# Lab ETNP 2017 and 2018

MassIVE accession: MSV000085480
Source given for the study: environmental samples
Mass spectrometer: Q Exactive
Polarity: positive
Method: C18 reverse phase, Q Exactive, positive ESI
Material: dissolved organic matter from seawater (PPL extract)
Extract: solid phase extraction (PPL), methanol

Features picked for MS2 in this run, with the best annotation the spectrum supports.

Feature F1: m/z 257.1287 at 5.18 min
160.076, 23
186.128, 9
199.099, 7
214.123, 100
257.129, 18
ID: Composition C15H17N2O2+; not identified further. (p = 1.00).
Peaks:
257.129 = C15H17N2O2+ precursor
214.123 = C14H16NO+ (HNCO lost)
186.128 = C13H16N+ (C2HNO2 lost)
160.076 = C10H10NO+ (C5H7NO lost)

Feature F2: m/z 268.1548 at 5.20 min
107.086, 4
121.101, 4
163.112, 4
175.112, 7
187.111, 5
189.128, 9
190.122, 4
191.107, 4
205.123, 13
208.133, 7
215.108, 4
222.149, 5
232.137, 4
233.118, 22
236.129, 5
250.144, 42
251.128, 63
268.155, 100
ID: Composition C14H22NO4+; not identified further. (p = 0.99).
Peaks:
268.155 = C14H22NO4+ precursor
251.128 = C14H19O4+ (NH3 lost)
250.144 = C14H20NO3+ (H2O lost)
236.129 = C13H18NO3+ (CH4O lost)
233.118 = C14H17O3+ (H2O + NH3 lost)
222.149 = C13H20NO2+ (CH2O2 lost)
215.108 = C14H15O2+ (2 H2O + NH3 lost)
208.133 = C12H18NO2+ (C2H4O2 lost)
205.123 = C13H17O2+ (CH5NO2 lost)
191.107 = C12H15O2+ (C2H7NO2 lost)
189.128 = C13H17O+ (CH5NO3 lost)
187.111 = C13H15O+ (CH7NO3 lost)
175.112 = C12H15O+ (C2H7NO3 lost)
163.112 = C11H15O+
121.101 = C9H13+
107.086 = C8H11+

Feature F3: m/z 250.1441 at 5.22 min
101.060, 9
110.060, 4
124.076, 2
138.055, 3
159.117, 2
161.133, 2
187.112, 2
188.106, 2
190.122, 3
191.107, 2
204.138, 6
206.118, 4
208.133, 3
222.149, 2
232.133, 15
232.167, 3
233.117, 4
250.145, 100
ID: Composition C14H20NO3+; not identified further. (p = 0.98).
Peaks:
250.145 = C14H20NO3+ precursor
233.117 = C14H17O3+ (NH3 lost)
232.133 = C14H18NO2+ (H2O lost)
222.149 = C13H20NO2+ (CO lost)
208.133 = C12H18NO2+ (C2H2O lost)
206.118 = C12H16NO2+ (C2H4O lost)
204.138 = C13H18NO+ (CH2O2 lost)
191.107 = C12H15O2+ (C2H5NO lost)
190.122 = C12H16NO+ (C2H4O2 lost)
187.112 = C13H15O+ (CH5NO2 lost)
161.133 = C12H17+ (C2H3NO3 lost)
159.117 = C12H15+ (C2H5NO3 lost)
138.055 = C7H8NO2+
124.076 = C7H10NO+
110.060 = C6H8NO+
101.060 = C5H9O2+

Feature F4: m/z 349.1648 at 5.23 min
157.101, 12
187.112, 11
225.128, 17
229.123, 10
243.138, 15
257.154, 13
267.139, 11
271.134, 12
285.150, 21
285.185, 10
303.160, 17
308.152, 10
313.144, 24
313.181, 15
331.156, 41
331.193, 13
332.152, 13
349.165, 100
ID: Composition C19H25O6+; not identified further. (p = 1.00).
Peaks:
349.165 = C19H25O6+ precursor
331.156 = C19H23O5+ (H2O lost)
313.144 = C19H21O4+ (2 H2O lost)
303.160 = C18H23O4+ (CH2O2 lost)
285.150 = C18H21O3+ (CH2O2 + H2O lost)
271.134 = C17H19O3+ (C2H6O3 lost)
267.139 = C18H19O2+ (CH6O4 lost)
257.154 = C17H21O2+ (C2H4O4 lost)
243.138 = C16H19O2+
229.123 = C15H17O2+
225.128 = C16H17O+
187.112 = C13H15O+
157.101 = C12H13+

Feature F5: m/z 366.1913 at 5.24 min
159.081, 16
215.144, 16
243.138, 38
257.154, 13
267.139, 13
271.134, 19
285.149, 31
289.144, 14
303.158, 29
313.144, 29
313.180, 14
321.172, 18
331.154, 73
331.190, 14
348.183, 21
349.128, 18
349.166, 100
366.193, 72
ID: Composition C19H28NO6+; not identified further. (p = 1.00).
Peaks:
366.193 = C19H28NO6+ precursor
349.166 = C19H25O6+ (NH3 lost)
331.154 = C19H23O5+ (H2O + NH3 lost)
313.144 = C19H21O4+ (2 H2O + NH3 lost)
303.158 = C18H23O4+ (CH5NO2 lost)
289.144 = C17H21O4+ (C2H7NO2 lost)
285.149 = C18H21O3+ (CH7NO3 lost)
271.134 = C17H19O3+ (C2H9NO3 lost)
267.139 = C18H19O2+ (CH9NO4 lost)
257.154 = C17H21O2+
243.138 = C16H19O2+
215.144 = C15H19O+
159.081 = C11H11O+

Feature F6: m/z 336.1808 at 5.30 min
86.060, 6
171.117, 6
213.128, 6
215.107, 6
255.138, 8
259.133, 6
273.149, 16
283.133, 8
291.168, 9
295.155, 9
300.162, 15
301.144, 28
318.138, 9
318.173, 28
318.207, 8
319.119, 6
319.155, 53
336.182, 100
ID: C18H26NO5+; most likely C18H22O5 as [M+NH4]+. No structure assigned. (p = 0.96).
Peaks:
336.182 = C18H26NO5+ precursor
319.155 = C18H23O5+ (NH3 lost)
301.144 = C18H21O4+ (H2O + NH3 lost)
295.155 = C16H23O5+ (C2H3N lost)
283.133 = C18H19O3+ (2 H2O + NH3 lost)
273.149 = C17H21O3+ (CH5NO2 lost)
259.133 = C16H19O3+ (C2H7NO2 lost)
255.138 = C17H19O2+ (CH7NO3 lost)
215.107 = C14H15O2+
213.128 = C15H17O+
171.117 = C13H15+

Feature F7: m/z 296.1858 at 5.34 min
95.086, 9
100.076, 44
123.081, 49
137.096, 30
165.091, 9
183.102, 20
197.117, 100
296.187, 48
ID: Composition C16H26NO4+; not identified further. (p = 0.98).
Peaks:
296.187 = C16H26NO4+ precursor
197.117 = C11H17O3+ (C5H9NO lost)
183.102 = C10H15O3+
165.091 = C10H13O2+
137.096 = C9H13O+
123.081 = C8H11O+
100.076 = C5H10NO+
95.086 = C7H11+

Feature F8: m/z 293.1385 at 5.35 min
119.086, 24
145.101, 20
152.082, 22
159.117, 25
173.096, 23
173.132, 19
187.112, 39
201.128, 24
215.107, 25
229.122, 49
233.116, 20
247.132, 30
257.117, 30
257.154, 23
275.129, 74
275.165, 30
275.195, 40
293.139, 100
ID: Composition C16H21O5+; not identified further. (p = 1.00).
Peaks:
293.139 = C16H21O5+ precursor
275.129 = C16H19O4+ (H2O lost)
257.117 = C16H17O3+ (2 H2O lost)
233.116 = C14H17O3+ (C2H4O2 lost)
229.122 = C15H17O2+ (CH2O2 + H2O lost)
215.107 = C14H15O2+ (C2H6O3 lost)
201.128 = C14H17O+ (C2H4O4 lost)
187.112 = C13H15O+
173.132 = C13H17+
173.096 = C12H13O+
159.117 = C12H15+
145.101 = C11H13+
119.086 = C9H11+

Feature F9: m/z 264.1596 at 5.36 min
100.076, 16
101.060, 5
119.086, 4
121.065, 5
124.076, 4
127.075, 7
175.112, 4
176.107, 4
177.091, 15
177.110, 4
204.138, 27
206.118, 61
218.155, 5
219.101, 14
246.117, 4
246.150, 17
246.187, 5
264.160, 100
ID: Composition C15H22NO3+; not identified further. (p = 0.99).
Peaks:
264.160 = C15H22NO3+ precursor
246.150 = C15H20NO2+ (H2O lost)
219.101 = C13H15O3+ (C2H7N lost)
206.118 = C12H16NO2+ (C3H6O lost)
204.138 = C13H18NO+ (C2H4O2 lost)
177.091 = C11H13O2+ (C4H9NO lost)
176.107 = C11H14NO+ (C4H8O2 lost)
175.112 = C12H15O+ (C3H7NO2 lost)
127.075 = C7H11O2+
124.076 = C7H10NO+
121.065 = C8H9O+
119.086 = C9H11+
101.060 = C5H9O2+
100.076 = C5H10NO+

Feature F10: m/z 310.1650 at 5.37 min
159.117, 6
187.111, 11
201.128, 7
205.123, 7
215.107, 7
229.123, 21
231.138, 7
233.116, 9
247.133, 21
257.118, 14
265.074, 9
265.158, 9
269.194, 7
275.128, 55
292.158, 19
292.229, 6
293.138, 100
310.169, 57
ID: Composition C16H24NO5+; not identified further. (p = 1.00).
Peaks:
293.138 = C16H21O5+ (NH3 lost)
275.128 = C16H19O4+ (H2O + NH3 lost)
257.118 = C16H17O3+ (2 H2O + NH3 lost)
247.133 = C15H19O3+ (CH5NO2 lost)
231.138 = C15H19O2+ (CH5NO3 lost)
229.123 = C15H17O2+ (CH7NO3 lost)
215.107 = C14H15O2+ (C2H9NO3 lost)
205.123 = C13H17O2+
201.128 = C14H17O+
187.111 = C13H15O+
159.117 = C12H15+

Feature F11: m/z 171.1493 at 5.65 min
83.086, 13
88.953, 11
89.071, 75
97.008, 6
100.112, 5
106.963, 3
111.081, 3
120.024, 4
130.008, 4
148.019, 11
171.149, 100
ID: C9H19N2O+; most likely C9H18N2O as [M+H]+. No structure assigned. (p = 0.92).
Chance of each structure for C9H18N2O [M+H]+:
2-amino-N-cyclohexylpropanamide, CC(N)C(=O)NC1CCCCC1 0.08
2-(methylamino)-N-(1-methylcyclopentyl)acetamide, CNCC(=O)NC1(C)CCCC1 0.04
1-Cyclohexyl-3-ethylurea, CCNC(=O)NC1CCCCC1 0.04
something else 0.84
Peaks:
171.149 = C9H19N2O+ precursor
111.081 = C7H11O+ (C2H8N2 lost)
100.112 = C6H14N+ (C3H5NO lost)
89.071 = C3H9N2O+ (C6H10 lost)
83.086 = C6H11+ (C3H8N2O lost)

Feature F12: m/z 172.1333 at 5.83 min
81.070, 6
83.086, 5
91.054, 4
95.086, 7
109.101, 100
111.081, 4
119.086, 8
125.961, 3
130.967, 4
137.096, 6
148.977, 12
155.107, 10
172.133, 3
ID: C9H18NO2+; most likely C9H14O2 as [M+NH4]+. No structure assigned. (p = 0.83).
Peaks:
172.133 = C9H18NO2+ precursor
155.107 = C9H15O2+ (NH3 lost)
137.096 = C9H13O+ (H2O + NH3 lost)
119.086 = C9H11+ (2 H2O + NH3 lost)
109.101 = C8H13+ (CH5NO2 lost)
95.086 = C7H11+ (C2H7NO2 lost)
83.086 = C6H11+ (C3H7NO2 lost)
81.070 = C6H9+ (C3H9NO2 lost)

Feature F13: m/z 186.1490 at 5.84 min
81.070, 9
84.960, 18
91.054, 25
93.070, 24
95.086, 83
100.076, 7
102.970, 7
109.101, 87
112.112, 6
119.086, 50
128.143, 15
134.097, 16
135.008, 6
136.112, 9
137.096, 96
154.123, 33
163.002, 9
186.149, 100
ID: Composition C10H20NO2+; not identified further. (p = 1.00).
Peaks:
186.149 = C10H20NO2+ precursor
154.123 = C9H16NO+ (CH4O lost)
137.096 = C9H13O+ (CH7NO lost)
136.112 = C9H14N+ (CH6O2 lost)
134.097 = C9H12N+ (CH8O2 lost)
128.143 = C8H18N+ (C2H2O2 lost)
119.086 = C9H11+ (CH9NO2 lost)
112.112 = C7H14N+ (C3H6O2 lost)
109.101 = C8H13+ (C2H7NO2 lost)
100.076 = C5H10NO+ (C5H10O lost)
95.086 = C7H11+ (C3H9NO2 lost)
93.070 = C7H9+ (C3H11NO2 lost)
91.054 = C7H7+ (C3H13NO2 lost)
81.070 = C6H9+

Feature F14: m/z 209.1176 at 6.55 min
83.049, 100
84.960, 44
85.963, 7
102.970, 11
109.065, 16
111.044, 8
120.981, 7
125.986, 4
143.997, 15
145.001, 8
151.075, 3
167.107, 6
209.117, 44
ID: Composition C12H17O3+; not identified further. (p = 0.97).
Peaks:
209.117 = C12H17O3+ precursor
167.107 = C10H15O2+ (C2H2O lost)
111.044 = C6H7O2+ (C6H10O lost)
109.065 = C7H9O+
83.049 = C5H7O+

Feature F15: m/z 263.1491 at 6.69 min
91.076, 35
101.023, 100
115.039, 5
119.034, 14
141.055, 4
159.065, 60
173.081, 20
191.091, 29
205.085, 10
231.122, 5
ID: Composition C12H23O6+; not identified further. (p = 1.00).
Peaks:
231.122 = C11H19O5+ (CH4O lost)
191.091 = C8H15O5+ (C4H8O lost)
173.081 = C8H13O4+ (C4H10O2 lost)
159.065 = C7H11O4+
141.055 = C7H9O3+
119.034 = C4H7O4+
115.039 = C5H7O3+
101.023 = C4H5O3+
91.076 = C4H11O2+

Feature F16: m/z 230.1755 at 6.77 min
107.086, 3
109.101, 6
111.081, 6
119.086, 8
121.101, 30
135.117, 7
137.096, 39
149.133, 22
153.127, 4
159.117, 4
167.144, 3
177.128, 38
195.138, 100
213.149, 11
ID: C12H24NO3+; most likely C12H20O3 as [M+NH4]+. No structure assigned. Likely class: Lactones. (p = 0.97).
Peaks:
213.149 = C12H21O3+ (NH3 lost)
195.138 = C12H19O2+ (H2O + NH3 lost)
177.128 = C12H17O+ (2 H2O + NH3 lost)
159.117 = C12H15+ (H9NO3 lost)
153.127 = C10H17O+ (C2H7NO2 lost)
149.133 = C11H17+ (CH7NO3 lost)
137.096 = C9H13O+ (C3H11NO2 lost)
135.117 = C10H15+ (C2H9NO3 lost)
121.101 = C9H13+
119.086 = C9H11+
111.081 = C7H11O+
109.101 = C8H13+

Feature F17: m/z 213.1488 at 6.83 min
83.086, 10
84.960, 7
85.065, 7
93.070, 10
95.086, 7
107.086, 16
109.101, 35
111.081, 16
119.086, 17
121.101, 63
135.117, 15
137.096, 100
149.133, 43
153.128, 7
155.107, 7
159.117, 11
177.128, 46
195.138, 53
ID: C12H21O3+; most likely C12H20O3 as [M+H]+. No structure assigned. (p = 0.94).
Peaks:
195.138 = C12H19O2+ (H2O lost)
177.128 = C12H17O+ (2 H2O lost)
159.117 = C12H15+ (3 H2O lost)
155.107 = C9H15O2+ (C3H6O lost)
153.128 = C10H17O+ (C2H4O2 lost)
149.133 = C11H17+ (CH2O2 + H2O lost)
137.096 = C9H13O+ (C3H8O2 lost)
135.117 = C10H15+ (C2H6O3 lost)
121.101 = C9H13+ (C3H8O3 lost)
119.086 = C9H11+ (C3H10O3 lost)
111.081 = C7H11O+
109.101 = C8H13+
107.086 = C8H11+
95.086 = C7H11+
93.070 = C7H9+
85.065 = C5H9O+
83.086 = C6H11+

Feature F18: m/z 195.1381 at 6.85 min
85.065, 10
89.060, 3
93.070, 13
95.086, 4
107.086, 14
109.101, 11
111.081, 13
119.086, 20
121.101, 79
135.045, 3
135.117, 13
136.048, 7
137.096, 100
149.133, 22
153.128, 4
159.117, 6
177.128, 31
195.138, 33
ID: Composition C12H19O2+; not identified further. (p = 1.00) Possibly an in-source product of F17.
Peaks:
195.138 = C12H19O2+ precursor
177.128 = C12H17O+ (H2O lost)
159.117 = C12H15+ (2 H2O lost)
153.128 = C10H17O+ (C2H2O lost)
149.133 = C11H17+ (CH2O2 lost)
137.096 = C9H13O+ (C3H6O lost)
135.117 = C10H15+ (C2H4O2 lost)
121.101 = C9H13+ (C3H6O2 lost)
119.086 = C9H11+ (C3H8O2 lost)
111.081 = C7H11O+ (C5H8O lost)
109.101 = C8H13+ (C4H6O2 lost)
107.086 = C8H11+ (C4H8O2 lost)
95.086 = C7H11+
93.070 = C7H9+
85.065 = C5H9O+

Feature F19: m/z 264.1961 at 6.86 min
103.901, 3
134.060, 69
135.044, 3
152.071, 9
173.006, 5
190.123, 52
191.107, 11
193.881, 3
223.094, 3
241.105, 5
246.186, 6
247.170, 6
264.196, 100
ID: C16H26NO2+; most likely C16H25NO2 as [M+H]+. No structure assigned. (p = 0.95).
Chance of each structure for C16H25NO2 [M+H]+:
2-amino-1-(3,5-ditert-butyl-4-hydroxyphenyl)ethanone, CC(C)(C)c1cc(C(=O)CN)cc(C(C)(C)C)c1O 0.36
something else 0.64
Peaks:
264.196 = C16H26NO2+ precursor
247.170 = C16H23O2+ (NH3 lost)
246.186 = C16H24NO+ (H2O lost)
191.107 = C12H15O2+ (C4H11N lost)
190.123 = C12H16NO+ (C4H10O lost)
152.071 = C8H10NO2+
135.044 = C8H7O2+
134.060 = C8H8NO+

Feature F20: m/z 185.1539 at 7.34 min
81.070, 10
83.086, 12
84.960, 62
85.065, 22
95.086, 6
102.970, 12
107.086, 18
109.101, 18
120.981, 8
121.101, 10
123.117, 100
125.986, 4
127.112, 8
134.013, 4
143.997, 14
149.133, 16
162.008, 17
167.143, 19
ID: C11H21O2+; most likely C11H20O2 as [M+H]+. No structure assigned. (p = 0.96).
Chance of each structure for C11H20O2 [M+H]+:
delta-Undecalactone, CCCCCCC1CCCC(=O)O1 0.06
1-(2-hydroxy-2,6,6-trimethylcyclohexyl)ethanone, CC(=O)C1C(C)(C)CCCC1(C)O 0.05
something else 0.89
Peaks:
167.143 = C11H19O+ (H2O lost)
149.133 = C11H17+ (2 H2O lost)
127.112 = C8H15O+ (C3H6O lost)
123.117 = C9H15+ (C2H6O2 lost)
121.101 = C9H13+ (C2H8O2 lost)
109.101 = C8H13+ (C3H8O2 lost)
107.086 = C8H11+ (C3H10O2 lost)
95.086 = C7H11+ (C4H10O2 lost)
85.065 = C5H9O+
83.086 = C6H11+
81.070 = C6H9+

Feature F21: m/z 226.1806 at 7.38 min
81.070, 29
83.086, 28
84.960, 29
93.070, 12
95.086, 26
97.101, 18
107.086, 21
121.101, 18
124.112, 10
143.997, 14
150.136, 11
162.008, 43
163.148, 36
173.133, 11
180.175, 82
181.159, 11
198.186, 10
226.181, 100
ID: Composition C13H24NO2+; not identified further. (p = 1.00).
Chance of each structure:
13-amino-13-oxotridecanoic acid, NC(=O)CCCCCCCCCCCC(=O)O as [M+H-H2O]+ (in silico) 0.07
12-cyanododecanoic acid, N#CCCCCCCCCCCCC(=O)O as [M+H]+ 0.04
something else 0.89
Peaks:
226.181 = C13H24NO2+ precursor
198.186 = C12H24NO+ (CO lost)
181.159 = C12H21O+ (CH3NO lost)
180.175 = C12H22N+ (CH2O2 lost)
173.133 = C13H17+ (2 H2O + NH3 lost)
163.148 = C12H19+ (CH5NO2 lost)
124.112 = C8H14N+
121.101 = C9H13+
107.086 = C8H11+
97.101 = C7H13+
95.086 = C7H11+
93.070 = C7H9+
83.086 = C6H11+
81.070 = C6H9+

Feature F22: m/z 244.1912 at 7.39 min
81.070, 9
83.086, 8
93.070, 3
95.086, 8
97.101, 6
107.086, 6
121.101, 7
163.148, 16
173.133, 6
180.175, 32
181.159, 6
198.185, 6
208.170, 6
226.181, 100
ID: C13H26NO3+; most likely C13H25NO3 as [M+H]+. No structure assigned. Likely class: Fatty Acyls. (p = 0.99).
Chance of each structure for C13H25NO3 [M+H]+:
13-amino-13-oxotridecanoic acid, NC(=O)CCCCCCCCCCCC(=O)O (in silico) 0.21
something else 0.79
Peaks:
226.181 = C13H24NO2+ (H2O lost)
208.170 = C13H22NO+ (2 H2O lost)
198.185 = C12H24NO+ (CH2O2 lost)
181.159 = C12H21O+ (CH5NO2 lost)
180.175 = C12H22N+ (CH2O2 + H2O lost)
173.133 = C13H17+ (H9NO3 lost)
163.148 = C12H19+ (CH7NO3 lost)
121.101 = C9H13+
107.086 = C8H11+
97.101 = C7H13+
95.086 = C7H11+
83.086 = C6H11+
81.070 = C6H9+

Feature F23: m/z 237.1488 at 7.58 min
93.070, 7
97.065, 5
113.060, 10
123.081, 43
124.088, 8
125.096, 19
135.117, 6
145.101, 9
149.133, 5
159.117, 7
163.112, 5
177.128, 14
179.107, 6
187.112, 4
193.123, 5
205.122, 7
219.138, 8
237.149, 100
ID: Composition C14H21O3+; not identified further. (p = 1.00).
Peaks:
237.149 = C14H21O3+ precursor
219.138 = C14H19O2+ (H2O lost)
205.122 = C13H17O2+ (CH4O lost)
193.123 = C12H17O2+ (C2H4O lost)
187.112 = C13H15O+ (CH6O2 lost)
179.107 = C11H15O2+ (C3H6O lost)
177.128 = C12H17O+ (C2H4O2 lost)
163.112 = C11H15O+ (C3H6O2 lost)
159.117 = C12H15+ (C2H6O3 lost)
149.133 = C11H17+ (C3H4O3 lost)
145.101 = C11H13+ (C3H8O3 lost)
135.117 = C10H15+
125.096 = C8H13O+
123.081 = C8H11O+
113.060 = C6H9O2+
97.065 = C6H9O+
93.070 = C7H9+

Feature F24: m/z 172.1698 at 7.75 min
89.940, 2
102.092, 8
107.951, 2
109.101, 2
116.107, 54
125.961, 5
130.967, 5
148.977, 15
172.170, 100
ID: C10H22NO+; most likely C10H21NO as [M+H]+. No structure assigned. (p = 0.98).
Peaks:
172.170 = C10H22NO+ precursor
116.107 = C6H14NO+ (C4H8 lost)
102.092 = C5H12NO+ (C5H10 lost)

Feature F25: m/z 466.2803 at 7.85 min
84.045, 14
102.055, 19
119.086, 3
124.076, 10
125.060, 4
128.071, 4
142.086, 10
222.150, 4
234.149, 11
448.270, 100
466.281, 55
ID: Composition C25H40NO7+; not identified further. (p = 1.00).
Peaks:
466.281 = C25H40NO7+ precursor
448.270 = C25H38NO6+ (H2O lost)
234.149 = C14H20NO2+
222.150 = C13H20NO2+
142.086 = C7H12NO2+
125.060 = C7H9O2+
124.076 = C7H10NO+
102.055 = C4H8NO2+
84.045 = C4H6NO+

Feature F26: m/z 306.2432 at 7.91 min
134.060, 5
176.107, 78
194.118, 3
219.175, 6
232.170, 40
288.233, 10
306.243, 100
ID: Composition C19H32NO2+; not identified further. (p = 1.00).
Peaks:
306.243 = C19H32NO2+ precursor
288.233 = C19H30NO+ (H2O lost)
232.170 = C15H22NO+ (C4H10O lost)
219.175 = C15H23O+ (C4H9NO lost)
176.107 = C11H14NO+
134.060 = C8H8NO+

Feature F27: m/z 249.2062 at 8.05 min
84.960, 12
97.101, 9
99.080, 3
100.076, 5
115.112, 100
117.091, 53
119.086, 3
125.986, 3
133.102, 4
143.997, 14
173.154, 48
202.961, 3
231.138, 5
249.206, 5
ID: C13H29O4+; most likely C13H28O4 as [M+H]+. No structure assigned. Likely class: Organooxygen compounds. (p = 0.99).
Chance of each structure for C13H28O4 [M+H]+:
Tri(propylene glycol) butyl ether, CCCCOCC(C)OCC(C)OCC(C)O 0.30
2-[2-(2-butoxypropoxy)propoxy]propan-1-ol, CCCCOC(C)COC(C)COC(C)CO 0.08
1-[1-(2-butoxypropoxy)propan-2-yloxy]propan-2-ol, CCCCOC(C)COCC(C)OCC(C)O 0.04
something else 0.58
Peaks:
249.206 = C13H29O4+ precursor
173.154 = C10H21O2+ (C3H8O2 lost)
117.091 = C6H13O2+
115.112 = C7H15O+
97.101 = C7H13+

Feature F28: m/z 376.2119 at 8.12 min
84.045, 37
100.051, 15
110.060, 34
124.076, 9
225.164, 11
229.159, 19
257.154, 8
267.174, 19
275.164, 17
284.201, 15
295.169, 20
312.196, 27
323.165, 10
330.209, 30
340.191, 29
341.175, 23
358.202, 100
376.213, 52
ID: Composition C21H30NO5+; not identified further. (p = 0.98).
Peaks:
376.213 = C21H30NO5+ precursor
358.202 = C21H28NO4+ (H2O lost)
341.175 = C21H25O4+ (H2O + NH3 lost)
340.191 = C21H26NO3+ (2 H2O lost)
323.165 = C21H23O3+ (2 H2O + NH3 lost)
312.196 = C20H26NO2+ (CH2O2 + H2O lost)
295.169 = C20H23O2+ (CH7NO3 lost)
284.201 = C19H26NO+ (C2H4O4 lost)
275.164 = C17H23O3+
267.174 = C19H23O+
257.154 = C17H21O2+
229.159 = C16H21O+
225.164 = C17H21+
124.076 = C7H10NO+
110.060 = C6H8NO+
84.045 = C4H6NO+

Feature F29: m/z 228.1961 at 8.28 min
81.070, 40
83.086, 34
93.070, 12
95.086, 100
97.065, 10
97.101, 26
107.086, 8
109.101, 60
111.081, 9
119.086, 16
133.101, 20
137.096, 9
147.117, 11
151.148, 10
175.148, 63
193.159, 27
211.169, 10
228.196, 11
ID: Composition C13H26NO2+; not identified further. Likely class: Fatty Acyls. (p = 1.00).
Peaks:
228.196 = C13H26NO2+ precursor
211.169 = C13H23O2+ (NH3 lost)
193.159 = C13H21O+ (H2O + NH3 lost)
175.148 = C13H19+ (2 H2O + NH3 lost)
151.148 = C11H19+ (C2H7NO2 lost)
147.117 = C11H15+ (C2H11NO2 lost)
133.101 = C10H13+ (C3H13NO2 lost)
119.086 = C9H11+
111.081 = C7H11O+
109.101 = C8H13+
107.086 = C8H11+
97.101 = C7H13+
97.065 = C6H9O+
95.086 = C7H11+
93.070 = C7H9+
83.086 = C6H11+
81.070 = C6H9+
